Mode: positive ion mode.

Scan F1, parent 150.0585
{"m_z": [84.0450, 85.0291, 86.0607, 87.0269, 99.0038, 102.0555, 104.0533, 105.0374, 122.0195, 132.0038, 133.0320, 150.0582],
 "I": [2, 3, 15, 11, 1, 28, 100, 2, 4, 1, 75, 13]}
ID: Ion formula C5H12NO2S+; adduct and structure open. Class: Carboxylic acids and derivatives. Confidence 1.00. Retention 0.5 min.
Annotated peaks: 86.0607 C4H8NO+ (loss of CH4OS); 87.0269 C4H7S+ (loss of CH5NO2); 102.0555 C4H8NO2+ (loss of CH4S); 104.0533 C4H10NS+ (loss of CH2O2); 133.0320 C5H9O2S+ (loss of NH3); 150.0582 precursor

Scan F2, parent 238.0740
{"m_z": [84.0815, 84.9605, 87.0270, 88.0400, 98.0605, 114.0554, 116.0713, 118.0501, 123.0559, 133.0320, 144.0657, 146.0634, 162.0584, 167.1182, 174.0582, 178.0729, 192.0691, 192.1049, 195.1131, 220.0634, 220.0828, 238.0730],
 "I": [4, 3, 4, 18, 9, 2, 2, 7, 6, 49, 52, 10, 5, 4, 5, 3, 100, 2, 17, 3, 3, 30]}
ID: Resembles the [M+H]+ spectrum of N-lactoyl-Methionine (CSCCC(NC(=O)C(C)O)C(=O)O, m/z 222.0795); the precursor differs by +O. Likely C8H15NO5S, observed as [M+H]+. The formula is firmer than the structure. Retention 0.5 min.
Annotated peaks: 87.0270 C4H7S+; 98.0605 C5H8NO+; 118.0501 C4H8NO3+; 133.0320 C5H9O2S+; 144.0657 C6H10NO3+ (loss of C2H6O2S); 146.0634 C6H12NOS+ (loss of C2H4O4); 192.0691 C7H14NO3S+ (loss of CH2O2); 238.0730 precursor

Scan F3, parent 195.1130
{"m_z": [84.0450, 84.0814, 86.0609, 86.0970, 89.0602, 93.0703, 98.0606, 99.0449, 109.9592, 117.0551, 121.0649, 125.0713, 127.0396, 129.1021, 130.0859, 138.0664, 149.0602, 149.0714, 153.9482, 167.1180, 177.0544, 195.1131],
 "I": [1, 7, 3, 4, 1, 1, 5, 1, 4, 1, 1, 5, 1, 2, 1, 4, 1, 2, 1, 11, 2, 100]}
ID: Ion formula C10H15N2O2+; adduct and structure open. Confidence 0.95. Retention 0.6 min.
Annotated peaks: 84.0450 C4H6NO+; 84.0814 C5H10N+; 86.0609 C4H8NO+; 86.0970 C5H12N+; 93.0703 C7H9+; 98.0606 C5H8NO+ (loss of C5H7NO); 99.0449 C5H7O2+ (loss of C5H8N2); 121.0649 C8H9O+ (loss of C2H6N2O); 125.0713 C6H9N2O+ (loss of C4H6O); 129.1021 C6H13N2O+ (loss of C4H2O); 130.0859 C6H12NO2+ (loss of C4H3N); 149.0602 C9H9O2+ (loss of CH6N2); 149.0714 C8H9N2O+ (loss of C2H6O); 167.1180 C9H15N2O+ (loss of CO); 195.1131 precursor
Ranked candidates for C10H14N2O2 [M+H]+: O=C1C2CCCN2C(=O)C2CCCN12 (0.10); something else (0.90)

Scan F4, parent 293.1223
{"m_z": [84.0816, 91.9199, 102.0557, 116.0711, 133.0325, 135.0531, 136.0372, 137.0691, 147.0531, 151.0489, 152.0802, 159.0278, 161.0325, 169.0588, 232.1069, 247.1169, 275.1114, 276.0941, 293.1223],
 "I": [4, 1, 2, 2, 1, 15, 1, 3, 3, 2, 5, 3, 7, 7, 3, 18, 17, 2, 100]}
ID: Likely formula C11H18N4O4 ([M+Na]+, ion C11H18N4NaO4+). Class: Carboxylic acids and derivatives. Confidence 0.94. Retention 0.7 min.
Annotated peaks: 84.0816 C5H10N+; 102.0557 C4H8NO2+; 116.0711 C5H10NO2+; 135.0531 C5H8N2NaO+; 136.0372 C5H7NNaO2+; 137.0691 C5H10N2NaO+; 147.0531 C6H8N2NaO+; 151.0489 C5H8N2NaO2+; 152.0802 C5H11N3NaO+; 159.0278 C5H4N4NaO+; 161.0325 C6H6N2NaO2+; 169.0588 C5H10N2NaO3+; 232.1069 C10H15N3NaO2+ (loss of CH3NO2); 247.1169 C10H16N4NaO2+ (loss of CH2O2); 275.1114 C11H16N4NaO3+ (loss of H2O); 293.1223 precursor

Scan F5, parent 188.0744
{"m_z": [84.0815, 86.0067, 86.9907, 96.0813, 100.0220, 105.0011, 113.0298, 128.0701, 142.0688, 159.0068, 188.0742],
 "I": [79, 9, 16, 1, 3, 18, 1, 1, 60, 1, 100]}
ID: Likely formula C8H13NO2S ([M+H]+, ion C8H14NO2S+). Class: Carboxylic acids and derivatives. Confidence 0.89. Retention 2.8 min.
Annotated peaks: 84.0815 C5H10N+; 86.0067 C3H4NS+; 86.9907 C3H3OS+; 100.0220 C4H6NS+ (loss of C4H8O2); 105.0011 C3H5O2S+ (loss of C5H9N); 142.0688 C7H12NS+ (loss of CH2O2); 188.0742 precursor
Ranked candidates for C8H13NO2S [M+H]+: 2-butan-2-yl-4,5-dihydro-1,3-thiazole-4-carboxylic acid, CCC(C)C1=NC(C(=O)O)CS1 (0.34); CCCCC1=NC(C(=O)O)CS1 (in silico) (0.11); something else (0.55)

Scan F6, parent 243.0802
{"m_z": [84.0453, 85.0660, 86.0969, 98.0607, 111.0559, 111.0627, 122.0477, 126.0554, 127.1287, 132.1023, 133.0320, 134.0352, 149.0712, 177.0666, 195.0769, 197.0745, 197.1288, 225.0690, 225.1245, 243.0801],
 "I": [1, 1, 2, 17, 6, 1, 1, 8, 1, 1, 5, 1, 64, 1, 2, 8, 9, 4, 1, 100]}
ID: Likely formula C10H14N2O3S ([M+H]+, ion C10H15N2O3S+). Class: Carboxylic acids and derivatives. Confidence 0.85. Retention 2.9 min.
Annotated peaks: 98.0607 C5H8NO+; 111.0559 C5H7N2O+; 126.0554 C6H8NO2+; 133.0320 C5H9O2S+; 149.0712 C8H9N2O+ (loss of C2H6O2S); 197.0745 C9H13N2OS+ (loss of CH2O2); 225.0690 C10H13N2O2S+ (loss of H2O); 243.0801 precursor

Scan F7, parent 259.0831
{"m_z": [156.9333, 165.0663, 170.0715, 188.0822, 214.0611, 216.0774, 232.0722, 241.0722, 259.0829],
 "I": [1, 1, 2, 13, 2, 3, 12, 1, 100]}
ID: Likely formula C12H10N4O3 ([M+H]+, ion C12H11N4O3+). Class: Pteridines and derivatives. Confidence 0.98. Retention 3.5 min.
Annotated peaks: 165.0663 C8H9N2O2+ (loss of C4H2N2O); 170.0715 C10H8N3+ (loss of C2H3NO3); 188.0822 C10H10N3O+ (loss of C2HNO2); 214.0611 C11H8N3O2+ (loss of CH3NO); 216.0774 C11H10N3O2+ (loss of HNCO); 232.0722 C11H10N3O3+ (loss of HCN); 241.0722 C12H9N4O2+ (loss of H2O); 259.0829 precursor
Ranked candidates for C12H10N4O3 [M+H]+: 8-methoxy-7-methyl-1H-benzo[g]pteridine-2,4-dione, COc1cc2nc3[nH]c(=O)[nH]c(=O)c3nc2cc1C (0.10); 11-hydroxylumichrome, Cc1cc2nc3[nH]c(=O)[nH]c(=O)c3nc2cc1CO (0.07); something else (0.83)

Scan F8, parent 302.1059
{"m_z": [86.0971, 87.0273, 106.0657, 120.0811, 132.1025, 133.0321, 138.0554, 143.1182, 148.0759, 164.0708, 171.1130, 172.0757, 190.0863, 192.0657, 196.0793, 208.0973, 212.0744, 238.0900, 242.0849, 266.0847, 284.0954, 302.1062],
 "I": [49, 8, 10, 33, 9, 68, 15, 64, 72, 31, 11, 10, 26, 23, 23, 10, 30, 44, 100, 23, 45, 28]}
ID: Ion C13H20NO5S+; neutral C13H19NO5S, RDBE 5; structure open. Retention 4.1 min.
Annotated peaks: 86.0971 C5H12N+; 87.0273 C4H7S+; 106.0657 C7H8N+; 120.0811 C8H10N+; 132.1025 C6H14NO2+; 133.0321 C5H9O2S+; 138.0554 C7H8NO2+; 148.0759 C9H10NO+; 164.0708 C9H10NO2+; 172.0757 C11H10NO+; 190.0863 C11H12NO2+; 192.0657 C10H10NO3+; 196.0793 C10H14NOS+; 208.0973 C11H14NO3+ (loss of C2H6O2S); 212.0744 C10H14NO2S+ (loss of C3H6O3); 238.0900 C12H16NO2S+ (loss of CH2O2 + H2O); 242.0849 C11H16NO3S+ (loss of C2H4O2); 266.0847 C13H16NO3S+ (loss of 2 H2O); 284.0954 C13H18NO4S+ (loss of H2O); 302.1062 precursor

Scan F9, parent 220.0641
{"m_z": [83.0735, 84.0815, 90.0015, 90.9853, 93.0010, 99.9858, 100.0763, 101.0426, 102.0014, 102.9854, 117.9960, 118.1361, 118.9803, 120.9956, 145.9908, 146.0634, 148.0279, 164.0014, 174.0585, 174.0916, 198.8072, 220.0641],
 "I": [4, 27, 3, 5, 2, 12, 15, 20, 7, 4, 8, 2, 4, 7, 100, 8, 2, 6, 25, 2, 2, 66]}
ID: Likely formula C8H13NO4S ([M+H]+, ion C8H14NO4S+). Confidence 0.78. Retention 4.2 min.
Annotated peaks: 84.0815 C5H10N+; 90.9853 C2H3O2S+; 99.9858 C3H2NOS+; 100.0763 C5H10NO+; 101.0426 C5H9S+; 102.0014 C3H4NOS+; 102.9854 C3H3O2S+; 117.9960 C3H4NO2S+; 120.9956 C3H5O3S+ (loss of C5H9NO); 145.9908 C4H4NO3S+ (loss of C4H10O); 146.0634 C6H12NOS+ (loss of C2H2O3); 164.0014 C4H6NO4S+ (loss of C4H8); 174.0585 C7H12NO2S+ (loss of CH2O2); 220.0641 precursor

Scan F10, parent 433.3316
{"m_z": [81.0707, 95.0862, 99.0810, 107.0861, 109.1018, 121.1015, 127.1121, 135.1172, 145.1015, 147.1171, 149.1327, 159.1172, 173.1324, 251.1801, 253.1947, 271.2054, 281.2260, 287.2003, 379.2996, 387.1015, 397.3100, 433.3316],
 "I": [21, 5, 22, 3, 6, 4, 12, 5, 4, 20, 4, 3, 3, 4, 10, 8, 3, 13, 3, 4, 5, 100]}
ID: Precursor ion composition C27H45O4+; no structure assigned. Retention 4.5 min.
Annotated peaks: 81.0707 C6H9+; 95.0862 C7H11+; 99.0810 C6H11O+; 107.0861 C8H11+; 109.1018 C8H13+; 121.1015 C9H13+; 127.1121 C8H15O+; 135.1172 C10H15+; 145.1015 C11H13+; 147.1171 C11H15+; 149.1327 C11H17+; 159.1172 C12H15+; 173.1324 C13H17+; 271.2054 C19H27O+; 287.2003 C19H27O2+; 379.2996 C27H39O+ (loss of 3 H2O); 397.3100 C27H41O2+ (loss of 2 H2O); 433.3316 precursor

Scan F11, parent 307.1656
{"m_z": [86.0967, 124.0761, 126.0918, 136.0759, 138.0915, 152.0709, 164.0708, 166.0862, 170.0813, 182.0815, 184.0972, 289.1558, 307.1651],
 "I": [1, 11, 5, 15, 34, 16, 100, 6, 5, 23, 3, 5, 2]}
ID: Ion formula C16H23N2O4+; adduct and structure open. Confidence 0.99. Retention 4.6 min.
Annotated peaks: 124.0761 C7H10NO+; 126.0918 C7H12NO+; 136.0759 C8H10NO+; 138.0915 C8H12NO+; 152.0709 C8H10NO2+; 164.0708 C9H10NO2+; 166.0862 C9H12NO2+; 170.0813 C8H12NO3+; 182.0815 C9H12NO3+; 289.1558 C16H21N2O3+ (loss of H2O); 307.1651 precursor

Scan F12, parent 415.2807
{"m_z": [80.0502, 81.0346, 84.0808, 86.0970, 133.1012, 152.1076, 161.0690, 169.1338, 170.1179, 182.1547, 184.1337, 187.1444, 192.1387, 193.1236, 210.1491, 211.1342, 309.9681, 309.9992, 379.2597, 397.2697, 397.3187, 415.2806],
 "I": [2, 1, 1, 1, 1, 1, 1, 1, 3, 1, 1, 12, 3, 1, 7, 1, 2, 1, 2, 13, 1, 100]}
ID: Ion formula probably C21H39N2O6+. Confidence 0.76. Retention 5.0 min.
Annotated peaks: 80.0502 C5H6N+; 81.0346 C5H5O+; 84.0808 C5H10N+; 86.0970 C5H12N+; 133.1012 C10H13+; 152.1076 C9H14NO+; 169.1338 C9H17N2O+; 170.1179 C9H16NO2+; 182.1547 C11H20NO+; 184.1337 C10H18NO2+; 187.1444 C9H19N2O2+; 192.1387 C12H18NO+; 193.1236 C12H17O2+; 210.1491 C12H20NO2+; 211.1342 C12H19O3+; 379.2597 C21H35N2O4+ (loss of 2 H2O); 397.2697 C21H37N2O5+ (loss of H2O); 415.2806 precursor
Ranked candidates for C21H38N2O6 [M+H]+: CC(C)CCCCC(=O)NC(C(=O)NC(CC(C)C)C(=O)C1(CO)CO1)C(C)O (0.14); something else (0.86)

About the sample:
Organism: Mus musculus
Acquired on: Q Exactive
Treatment: iron-deficient diet
Method: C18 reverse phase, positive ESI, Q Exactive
Health: healthy
Material: feces
Time: day 75
Extract: methanol-water (4:1)
Dataset: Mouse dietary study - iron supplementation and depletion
Tags: Dietary study, iron, metals
